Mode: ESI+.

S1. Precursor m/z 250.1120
Dominant, > 50 %	182.0496 [C6H8N5S+] / 250.1117 [C11H16N5S+ precursor]
Major, 15–50 %	69.0701 [C5H9+] / 194.0497 [C7H8N5S+] / 204.1383 [C11H16N4+•]
Minor, 4–15 %	183.0531 / 232.1329
Trace, ≤ 4 %	134.0462 / 165.0228 / 184.0451 / 205.1417
ID: The ion is C11H16N5S+. Class: Imidazopyrimidines. Estimated probability 0.96. RT 222 s.

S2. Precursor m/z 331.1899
Dominant, > 50 %	267.1738 [C19H23O+] / 285.1841 [C19H25O2+]
Major, 15–50 %	209.1326 [C16H17+] / 211.1118 [C15H15O+] / 268.1771 / 269.1895 [C19H25O+] / 331.1904 [C20H27O4+ precursor]
Minor, 4–15 %	95.0855 [C7H11+] / 107.0855 [C8H11+] / 163.0752 [C10H11O2+] / 249.1641 [C19H21+] / 286.1876 / 313.1792 [C20H25O3+] / 314.1762
ID: The ion is C20H27O4+. Estimated probability 1.00. RT 210 s.

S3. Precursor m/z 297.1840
Dominant, > 50 %	209.1325 [C16H17+] / 251.1790 [C19H23+] / 297.1840 [C20H25O2+ precursor]
Major, 15–50 %	173.1325 [C13H17+] / 210.1359 / 252.1823
Minor, 4–15 %	111.0441 [C6H7O2+] / 113.0597 [C6H9O2+] / 147.1169 [C11H15+] / 167.0855 [C13H11+] / 181.1011 [C14H13+] / 187.1482 [C14H19+] / 197.1327 [C15H17+] / 237.1272 [C17H17O+]
ID: The ion is C20H25O2+. Estimated probability 1.00. RT 217 s.

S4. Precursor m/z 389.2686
Dominant, > 50 %	353.2472 [C24H33O2+] / 371.2579 [C24H35O3+]
Major, 15–50 %	81.0700 [C6H9+] / 95.0855 [C7H11+] / 121.1012 [C9H13+] / 145.1012 [C11H13+] / 149.0233 [C8H5O3+] / 157.1011 [C12H13+] / 159.1168 [C12H15+] / 211.1482 [C16H19+] / 335.2362 [C24H31O+] / 354.2489 / 372.2607 / 389.2687 [C24H37O4+ precursor]
ID: The ion is C24H37O4+. Class: Steroids and steroid derivatives. May be an in-source fragment. Estimated probability 1.00. RT 208 s.

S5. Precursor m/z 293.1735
Dominant, > 50 %	229.1585 [C16H21O+] / 247.1688 [C16H23O2+] / 293.1743 [C17H25O4+ precursor]
Major, 15–50 %	91.0542 [C7H7+] / 95.0854 [C7H11+] / 151.1117 [C10H15O+] / 159.1167 [C12H15+] / 173.0962 [C12H13O+] / 201.1641 [C15H21+] / 211.1481 [C16H19+] / 230.1620 / 237.0909 / 248.1725 / 275.1639 [C17H23O3+]
ID: C17H25O4+; most likely C17H24O4 as [M+H]+. No structure assigned. Estimated probability 0.95. RT 203 s.
Ranked candidates for C17H24O4 [M+H]+: Aquilarabietic acid K, CC1(C(=O)O)CCCC2(C)C3CCC(=O)CC3C(=O)CC12 40% | CC1(C(=O)O)CCCC2(C)C1CCC13OC1C(=O)CCC23 6% | CC1(C(=O)O)CCCC2(C)C1CCC1=CC(=O)CCC12O 5% | none of these 49%

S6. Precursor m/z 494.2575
Dominant, > 50 %	209.1326 [C16H17+]
Major, 15–50 %	126.0221 [C2H8NO3S+] / 210.1359 / 333.2207 [C24H29O+] / 351.2316 [C24H31O2+] / 476.2466 [C26H38NO5S+]
Minor, 4–15 %	119.0856 [C9H11+] / 155.0856 [C12H11+] / 173.0961 [C12H13O+] / 197.1327 [C15H17+] / 227.1430 [C16H19O+] / 315.2100 [C24H27+] / 334.2239 / 477.2498
ID: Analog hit: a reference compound | CC(CCC(=O)NCCS(=O)(=O)O)C1CCC2C3C=CC4CC(=O)CCC4(C)C3CC(O)C12C | [M+H]+ | delta -2.0157 | -H2. That gives C26H39NO6S ([M+H]+). The scaffold is a hypothesis. RT 214 s.

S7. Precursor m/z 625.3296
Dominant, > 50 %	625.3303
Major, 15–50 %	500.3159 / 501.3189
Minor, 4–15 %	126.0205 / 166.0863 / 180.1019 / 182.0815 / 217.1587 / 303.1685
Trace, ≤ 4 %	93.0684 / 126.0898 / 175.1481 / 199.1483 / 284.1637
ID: Unassigned. RT 225 s.

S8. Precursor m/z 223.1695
Dominant, > 50 %	223.1692 [C14H23O2+ precursor]
Minor, 4–15 %	55.0547 [C4H7+] / 67.0545 [C5H7+] / 69.0701 [C5H9+] / 79.0543 [C6H7+] / 81.0699 [C6H9+] / 83.0492 [C5H7O+] / 93.0699 [C7H9+] / 95.0855 [C7H11+] / 107.0855 [C8H11+] / 111.0441 [C6H7O2+] / 177.1639 [C13H21+]
Trace, ≤ 4 %	121.1012 [C9H13+] / 155.9748
ID: C14H23O2+; most likely C14H22O2 as [M+H]+. No structure assigned. Estimated probability 0.72. RT 212 s.

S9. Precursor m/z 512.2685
Dominant, > 50 %	126.0221 [C2H8NO3S+]
Major, 15–50 %	387.2531 [C24H35O4+]
Minor, 4–15 %	95.0855 [C7H11+] / 105.0701 [C8H9+] / 147.1170 [C11H15+] / 208.0637 [C7H14NO4S+] / 323.2360 / 351.2315 [C24H31O2+] / 369.2418 [C24H33O3+] / 388.2562 / 448.2513 / 476.2559 / 494.2570 [C26H40NO6S+] / 512.2685 [C26H42NO7S+ precursor]
ID: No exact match. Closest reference: taurohyocholic acid, CC(CCC(=O)NCCS(=O)(=O)O)C1CCC2C3C(O)C(O)C4CC(O)CCC4(C)C3CCC12C ([M+H-2H2O]+ 480.2778), shifted by +31.9898 (+O2). That gives C26H42NO7S+. The formula is firmer than the structure. RT 205 s.

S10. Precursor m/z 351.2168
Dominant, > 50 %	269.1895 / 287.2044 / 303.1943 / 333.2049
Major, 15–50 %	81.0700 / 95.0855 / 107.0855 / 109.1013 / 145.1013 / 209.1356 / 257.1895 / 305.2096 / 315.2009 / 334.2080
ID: Unassigned. RT 212 s.

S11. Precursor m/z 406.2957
Dominant, > 50 %	406.2950 [C24H40NO4+ precursor]
Major, 15–50 %	353.2471 [C24H33O2+] / 388.2851 [C24H38NO3+]
Minor, 4–15 %	81.0700 [C6H9+] / 95.0854 [C7H11+] / 107.0855 [C8H11+] / 133.1014 [C10H13+] / 145.1012 [C11H13+] / 147.1169 [C11H15+] / 157.1011 [C12H13+] / 159.1168 [C12H15+] / 335.2368 [C24H31O+] / 371.2657 / 389.2896
ID: The ion is C24H40NO4+. Estimated probability 0.97. RT 202 s.

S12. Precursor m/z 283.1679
Dominant, > 50 %	283.1686 [C19H23O2+ precursor]
Major, 15–50 %	131.0857 [C10H11+] / 143.0857 [C11H11+] / 189.0912 [C12H13O2+] / 237.1637 [C18H21+]
Minor, 4–15 %	95.0855 [C7H11+] / 181.1013 [C14H13+] / 195.1174 [C15H15+] / 203.1070 [C13H15O2+] / 213.0908 [C14H13O2+] / 215.1067 [C14H15O2+] / 227.1068 [C15H15O2+] / 238.1671 / 239.1794 [C18H23+]
ID: The ion is C19H23O2+. Estimated probability 0.90. RT 212 s.

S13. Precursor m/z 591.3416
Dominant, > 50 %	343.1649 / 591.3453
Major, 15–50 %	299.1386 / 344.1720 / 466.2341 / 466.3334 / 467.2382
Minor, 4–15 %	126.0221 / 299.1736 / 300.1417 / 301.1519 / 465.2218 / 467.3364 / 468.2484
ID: Not annotated. RT 223 s.

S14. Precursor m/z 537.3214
Dominant, > 50 %	85.0285 [C4H5O2+] / 126.0221 [C2H8NO3S+] / 537.3210 [C25H49N2O8S+ precursor]
Major, 15–50 %	60.0812 [C3H10N+] / 144.1020 [C7H14NO2+] / 287.2210 [C16H31O4+] / 412.3055 [C23H42NO5+] / 413.3091
Minor, 4–15 %	81.0700 [C6H9+] / 95.0855 [C7H11+] / 109.1013 [C8H13+] / 358.2040 [C18H32NO4S+] / 385.3100 / 411.3226 [C23H43N2O4+]
ID: C25H49N2O8S+; most likely C25H48N2O8S as [M+H]+. No structure assigned. Class: Fatty Acyls. Estimated probability 0.97. RT 227 s.
Ranked candidates for C25H48N2O8S [M+H]+: C[N+](C)(C)CC(CC(=O)[O-])OC(=O)CCCCCCCCCCCCCCC(=O)NCCS(=O)(=O)O (in silico) 21% | none of these 79%

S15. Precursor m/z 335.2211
Dominant, > 50 %	95.0855 [C7H11+] / 109.1012 [C8H13+] / 253.1949 [C19H25+] / 259.2051 [C18H27O+] / 271.2051 [C19H27O+] / 287.1998 [C19H27O2+] / 289.2152 [C19H29O2+] / 305.2103 [C19H29O3+] / 317.2100 [C20H29O3+]
Major, 15–50 %	121.1014 [C9H13+] / 147.1169 [C11H15+] / 164.0704 / 241.1949 [C18H25+] / 335.2228 [C20H31O4+ precursor]
ID: The ion is C20H31O4+. Estimated probability 1.00. RT 208 s.

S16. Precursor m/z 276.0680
Dominant, > 50 %	200.0293 [C12H8OS+•] / 217.0317 [C12H9O2S+] / 231.0473 [C13H11O2S+] / 244.0424 [C13H10NO2S+]
Major, 15–50 %	202.0114 / 202.0350 / 216.0271 / 216.0509 / 218.0376 / 245.0473 / 259.0418 [C14H11O3S+] / 276.0681 [C14H14NO3S+ precursor]
Minor, 4–15 %	95.0855 / 201.0347
ID: The ion is C14H14NO3S+. Estimated probability 0.90. RT 224 s.

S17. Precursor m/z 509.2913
Dominant, > 50 %	85.0285 [C4H5O2+] / 509.2893 [C23H45N2O8S+ precursor]
Major, 15–50 %	60.0812 [C3H10N+] / 126.0221 [C2H8NO3S+] / 144.1019 [C7H14NO2+] / 259.1897 [C14H27O4+] / 384.2738 [C21H38NO5+]
Minor, 4–15 %	95.0856 [C7H11+] / 123.0553 [C6H7N2O+] / 177.1637 [C13H21+] / 195.1745 [C13H23O+] / 330.1735 [C16H28NO4S+] / 383.2904 [C21H39N2O4+] / 385.2775
ID: C23H45N2O8S+; most likely C23H44N2O8S as [M+H]+. No structure assigned. Class: Fatty Acyls. Estimated probability 0.92. RT 201 s.
Ranked candidates for C23H44N2O8S [M+H]+: C[N+](C)(C)CC(CC(=O)[O-])OC(=O)CCCCCCCCCCCCC(=O)NCCS(=O)(=O)O (in silico) 21% | none of these 79%

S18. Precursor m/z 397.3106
Dominant, > 50 %	397.3102 [C27H41O2+ precursor]
Major, 15–50 %	81.0700 [C6H9+] / 109.1012 [C8H13+] / 145.1013 [C11H13+] / 159.1167 [C12H15+] / 253.1944 [C19H25+] / 271.2050 [C19H27O+] / 379.2996 [C27H39O+]
Minor, 4–15 %	95.0855 [C7H11+] / 107.0855 [C8H11+] / 121.1013 [C9H13+] / 157.1011 [C12H13+] / 289.2154 [C19H29O2+] / 380.3036
ID: The ion is C27H41O2+. Class: Steroids and steroid derivatives. Estimated probability 1.00. RT 227 s.

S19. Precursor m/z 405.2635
Dominant, > 50 %	333.2206 [C24H29O+] / 351.2317 [C24H31O2+] / 353.2471 / 369.2422 [C24H33O3+] / 371.2581 / 387.2528 [C24H35O4+]
Major, 15–50 %	95.0855 [C7H11+] / 159.1168 [C12H15+] / 209.1329 [C16H17+] / 211.1484 [C16H19+] / 227.1431 [C16H19O+] / 352.2348 / 389.2687 / 405.2648 [C24H37O5+ precursor]
ID: The ion is C24H37O5+. Estimated probability 0.98. RT 211 s.

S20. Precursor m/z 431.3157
Dominant, > 50 %	413.3050 [C27H41O3+]
Major, 15–50 %	81.0700 [C6H9+] / 95.0855 [C7H11+] / 107.0855 [C8H11+] / 109.1013 [C8H13+] / 119.0856 [C9H11+] / 145.1013 [C11H13+] / 147.1169 [C11H15+] / 155.0855 [C12H11+] / 159.1167 [C12H15+] / 271.2051 [C19H27O+] / 395.2946 [C27H39O2+] / 414.3161 / 431.3165 [C27H43O4+ precursor]
ID: The ion is C27H43O4+. Class: Steroids and steroid derivatives. Estimated probability 1.00. RT 220 s.

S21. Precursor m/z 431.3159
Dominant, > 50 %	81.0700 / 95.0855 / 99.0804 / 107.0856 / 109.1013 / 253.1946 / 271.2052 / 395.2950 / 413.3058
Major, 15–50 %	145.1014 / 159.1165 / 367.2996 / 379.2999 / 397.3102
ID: Not annotated. RT 209 s.

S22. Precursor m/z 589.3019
Dominant, > 50 %	299.1381 [C17H19N2O3+] / 464.2183 [C26H30N3O5+] / 465.2240 [C26H31N3O5+•] / 466.2329 [C26H32N3O5+]
Major, 15–50 %	333.1827 [C18H25N2O4+] / 346.1910 [C22H24N3O+] / 348.2066 [C22H26N3O+] / 392.1967 [C23H26N3O3+] / 406.2120 [C24H28N3O3+] / 421.2356 / 589.3016 [C33H41N4O6+ precursor]
Minor, 4–15 %	343.1649 [C19H23N2O4+] / 347.1943 / 349.2100
ID: C33H41N4O6+; most likely C33H40N4O6 as [M+H]+. No structure assigned. Class: Tetrapyrroles and derivatives. Estimated probability 0.97. RT 227 s.

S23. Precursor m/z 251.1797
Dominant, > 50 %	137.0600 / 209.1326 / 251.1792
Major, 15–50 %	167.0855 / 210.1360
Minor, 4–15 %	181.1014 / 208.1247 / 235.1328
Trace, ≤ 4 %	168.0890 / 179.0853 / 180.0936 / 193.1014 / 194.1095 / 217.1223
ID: No annotation. RT 217 s.

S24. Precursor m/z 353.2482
Dominant, > 50 %	211.1483 [C16H19+] / 353.2478 [C24H33O2+ precursor]
Major, 15–50 %	81.0700 [C6H9+] / 93.0699 [C7H9+] / 95.0855 [C7H11+] / 107.0856 [C8H11+] / 109.1012 [C8H13+] / 131.0856 [C10H11+] / 145.1013 [C11H13+] / 157.1012 [C12H13+] / 159.1169 [C12H15+] / 253.1590 [C18H21O+] / 271.1731 / 335.2413
ID: The ion is C24H33O2+. Class: Steroids and steroid derivatives. Estimated probability 0.99. RT 216 s.

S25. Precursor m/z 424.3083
Dominant, > 50 %	353.2472 [C24H33O2+] / 371.2580 [C24H35O3+]
Major, 15–50 %	165.0910 [C10H13O2+] / 213.1640 [C16H21+] / 300.1823 [C15H26NO5+] / 325.2518 [C23H33O+] / 335.2368 [C24H31O+] / 354.2505 / 372.2614 / 389.2685 [C24H37O4+]
Minor, 4–15 %	95.0855 [C7H11+] / 107.0855 [C8H11+] / 159.1169 [C12H15+] / 390.2718
ID: The ion is C24H42NO5+. Class: Steroids and steroid derivatives. Estimated probability 1.00. RT 220 s.

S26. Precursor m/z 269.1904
Dominant, > 50 %	269.1896 [C19H25O+ precursor]
Major, 15–50 %	175.1118 [C12H15O+] / 251.1794 [C19H23+]
Minor, 4–15 %	81.0700 [C6H9+] / 95.0855 [C7H11+] / 145.1013 [C11H13+] / 157.1010 [C12H13+] / 169.1012 [C13H13+] / 181.1012 [C14H13+] / 187.1120 [C13H15O+] / 189.1276 [C13H17O+] / 195.1170 [C15H15+] / 209.1328 [C16H17+] / 253.1948
ID: The ion is C19H25O+. Estimated probability 1.00. RT 209 s.

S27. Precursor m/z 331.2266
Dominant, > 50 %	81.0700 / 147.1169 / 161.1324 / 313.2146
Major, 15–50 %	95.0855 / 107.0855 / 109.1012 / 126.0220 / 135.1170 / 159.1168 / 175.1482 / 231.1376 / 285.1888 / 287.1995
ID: No confident match or formula. RT 218 s.

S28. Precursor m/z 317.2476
Dominant, > 50 %	299.2357 [C21H31O+]
Major, 15–50 %	173.1325 [C13H17+] / 229.1336 / 300.2390
Minor, 4–15 %	107.0855 [C8H11+] / 109.1012 [C8H13+] / 133.1013 [C10H13+] / 187.1482 [C14H19+] / 253.1948 [C19H25+] / 257.1283 / 271.1435 / 271.2045 [C19H27O+] / 289.1537 / 299.2041
ID: The ion is C21H33O2+. Estimated probability 1.00. RT 227 s.
Ranked candidates for C21H32O2 [M+H]+: 5beta-pregnan-3,20-dione, CC(=O)C1CCC2C3CCC4CC(=O)CCC4(C)C3CCC12C 19% | C=C=C1C(O)CCC2(C)C1CCC1C3CCC(O)C3(C)CCC12 5% | Norboletone, CCC1(O)CCC2C3CCC4=CC(=O)CCC4C3CCC21CC 5% | 3beta-hydroxypregn-4-ene-20-one, CC(=O)C1CCC2C3CCC4=CC(O)CCC4(C)C3CCC12C 5% | pregnenolone, CC(=O)C1CCC2C3CC=C4CC(O)CCC4(C)C3CCC12C 4% | none of these 62%

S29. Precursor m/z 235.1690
Dominant, > 50 %	217.1587 [C15H21O+]
Major, 15–50 %	218.1620 / 235.1688 [C15H23O2+ precursor]
Trace, ≤ 4 %	121.1012 / 177.1639
ID: The ion is C15H23O2+. Estimated probability 1.00. RT 224 s.

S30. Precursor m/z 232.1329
Dominant, > 50 %	204.1385 [C13H18NO+]
Major, 15–50 %	205.1418
Minor, 4–15 %	176.1071 [C11H14NO+] / 189.1149 / 232.1331 [C14H18NO2+ precursor]
Trace, ≤ 4 %	134.0602 / 162.0914 / 175.0990
ID: The ion is C14H18NO2+. Estimated probability 1.00. RT 220 s.

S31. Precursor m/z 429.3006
Dominant, > 50 %	429.2988 [C27H41O4+ precursor]
Major, 15–50 %	95.0855 [C7H11+] / 145.1013 [C11H13+] / 159.1188 / 393.2786 [C27H37O2+] / 411.2892 [C27H39O3+] / 412.2929
Minor, 4–15 %	81.0700 [C6H9+] / 107.0855 [C8H11+] / 115.0755 [C6H11O2+] / 157.1030 / 197.1328 [C15H17+] / 253.1944 [C19H25+] / 271.2049 [C19H27O+]
ID: The ion is C27H41O4+. Class: Steroids and steroid derivatives. Estimated probability 1.00. RT 228 s.

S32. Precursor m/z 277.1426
Dominant, > 50 %	231.1377 [C15H19O2+] / 259.1324 [C16H19O3+]
Major, 15–50 %	165.0909 [C10H13O2+] / 189.0911 [C12H13O2+] / 203.1070 [C13H15O2+] / 215.1067 [C14H15O2+] / 217.1221 [C14H17O2+] / 232.1411 / 241.1219 [C16H17O2+] / 260.1356
Minor, 4–15 %	93.0699 [C7H9+] / 121.1012 [C9H13+] / 123.0804 [C8H11O+] / 213.1277 [C15H17O+]
ID: C16H21O4+; most likely C16H20O4 as [M+H]+. No structure assigned. Estimated probability 0.83. RT 220 s.
Ranked candidates: CC1=C(C)C(=O)C(CCC2(C)CCC(=O)O2)=C(C)C1=O as [M+H]+ 21% | CC(=CCC1=C(C)C(=O)C(C)=C(C)C1=O)CCC(=O)O as [M+H]+ 16% | Tocopheronic acid, CC1=C(C)C(=O)C(CCC(C)(O)CCC(=O)O)=C(C)C1=O as [M+H-H2O]+ 7% | none of these 56%

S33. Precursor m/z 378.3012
Dominant, > 50 %	378.3004 [C23H40NO3+ precursor]
Major, 15–50 %	91.0542 [C7H7+] / 286.2370 [C16H32NO3+]
Minor, 4–15 %	58.0656 [C3H8N+] / 81.0700 [C6H9+] / 95.0855 [C7H11+] / 109.1012 [C8H13+] / 126.0222 / 126.0915 [C7H12NO+] / 194.0812 [C10H12NO3+] / 236.0919 / 254.1019 / 269.1320 / 270.2421 [C16H32NO2+]
ID: The ion is C23H40NO3+. Estimated probability 0.96. RT 205 s.

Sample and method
Species: Mus musculus
Instrument: Q-Exactive
Preparation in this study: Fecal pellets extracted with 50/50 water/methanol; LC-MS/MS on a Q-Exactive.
Time: collection 2
Material: feces
Genotype: LDLR knockout
Extract: 50/50 water/methanol
Dose: 6 weeks
Latitude and longitude as deposited: 32.84 N, 117.26 W
Treatment: room air control
Medium: high-fat diet
Cage: 7
Setting: On counter
Dataset: Mouse Fecal Metabolites
